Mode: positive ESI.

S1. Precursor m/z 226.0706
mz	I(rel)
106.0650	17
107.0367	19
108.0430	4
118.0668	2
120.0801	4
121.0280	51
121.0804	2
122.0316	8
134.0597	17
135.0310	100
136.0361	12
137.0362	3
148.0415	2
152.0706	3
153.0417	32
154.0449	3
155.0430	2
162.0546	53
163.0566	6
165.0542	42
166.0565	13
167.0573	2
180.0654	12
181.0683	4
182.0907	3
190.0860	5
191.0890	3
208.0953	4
Ion C10H12NO5+, likely [M+H]+ of C10H11NO5; structure open. tR 43 s.
Peak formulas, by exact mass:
106.0650 C7H8N+
107.0367 C6H5NO+•
121.0280 C7H5O2+
134.0597 C8H8NO+
135.0310 C7H5NO2+•
153.0417 C7H7NO3+•
162.0546 C9H8NO2+
165.0542 C9H9O3+
180.0654 C9H10NO3+
Structure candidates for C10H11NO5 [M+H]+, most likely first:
0.18 CC(Nc1c(O)cccc1C(=O)O)C(=O)O
0.08 CC(Nc1cc(C(=O)O)ccc1O)C(=O)O
0.05 5-[[(1S)-1-carboxyethyl]amino]-2-hydroxybenzoic acid, CC(Nc1ccc(O)c(C(=O)O)c1)C(=O)O
0.69 something else

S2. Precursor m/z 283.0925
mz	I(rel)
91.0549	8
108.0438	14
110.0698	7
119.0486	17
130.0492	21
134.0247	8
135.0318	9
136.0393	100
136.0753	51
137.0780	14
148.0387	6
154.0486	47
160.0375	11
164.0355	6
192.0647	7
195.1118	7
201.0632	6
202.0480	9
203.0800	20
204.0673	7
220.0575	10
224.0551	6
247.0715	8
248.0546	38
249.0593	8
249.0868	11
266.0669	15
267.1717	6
Ion C12H15N2O6+, likely [M+H]+ of C12H14N2O6; structure open. tR 40 s.
Peak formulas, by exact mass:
91.0549 C7H7+
108.0438 C6H6NO+
119.0486 C8H7O+
130.0492 C5H8NO3+
136.0393 C7H6NO2+
136.0753 C8H10NO+
148.0387 C8H6NO2+
154.0486 C7H8NO3+
160.0375 C9H6NO2+
192.0647 C10H10NO3+
195.1118 C10H15N2O2+
202.0480 C11H8NO3+
203.0800 C11H11N2O2+
224.0551 C10H10NO5+
247.0715 C12H11N2O4+
248.0546 C12H10NO5+

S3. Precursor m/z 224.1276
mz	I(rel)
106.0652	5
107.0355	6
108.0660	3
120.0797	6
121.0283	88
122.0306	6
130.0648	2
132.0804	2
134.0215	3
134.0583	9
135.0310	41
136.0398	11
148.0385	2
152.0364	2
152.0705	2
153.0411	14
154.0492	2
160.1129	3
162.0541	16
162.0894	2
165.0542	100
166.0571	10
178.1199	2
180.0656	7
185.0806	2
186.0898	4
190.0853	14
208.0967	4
Composition C12H18NO3+; not identified further. tR 46 s.
Peak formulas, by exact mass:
106.0652 C7H8N+
120.0797 C8H10N+
121.0283 C7H5O2+
134.0583 C8H8NO+
135.0310 C7H5NO2+•
136.0398 C7H6NO2+
153.0411 C7H7NO3+•
162.0541 C9H8NO2+
165.0542 C9H9O3+
180.0656 C9H10NO3+
190.0853 C11H12NO2+
208.0967 C11H14NO3+

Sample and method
The study covers: Homo sapiens, Rattus norvegicus
Instrument: maXis
Preparation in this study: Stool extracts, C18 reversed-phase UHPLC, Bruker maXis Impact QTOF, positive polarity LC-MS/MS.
Sample: material: stool; method: C18 RP-UHPLC, positive mode, Bruker maXis Impact
Study: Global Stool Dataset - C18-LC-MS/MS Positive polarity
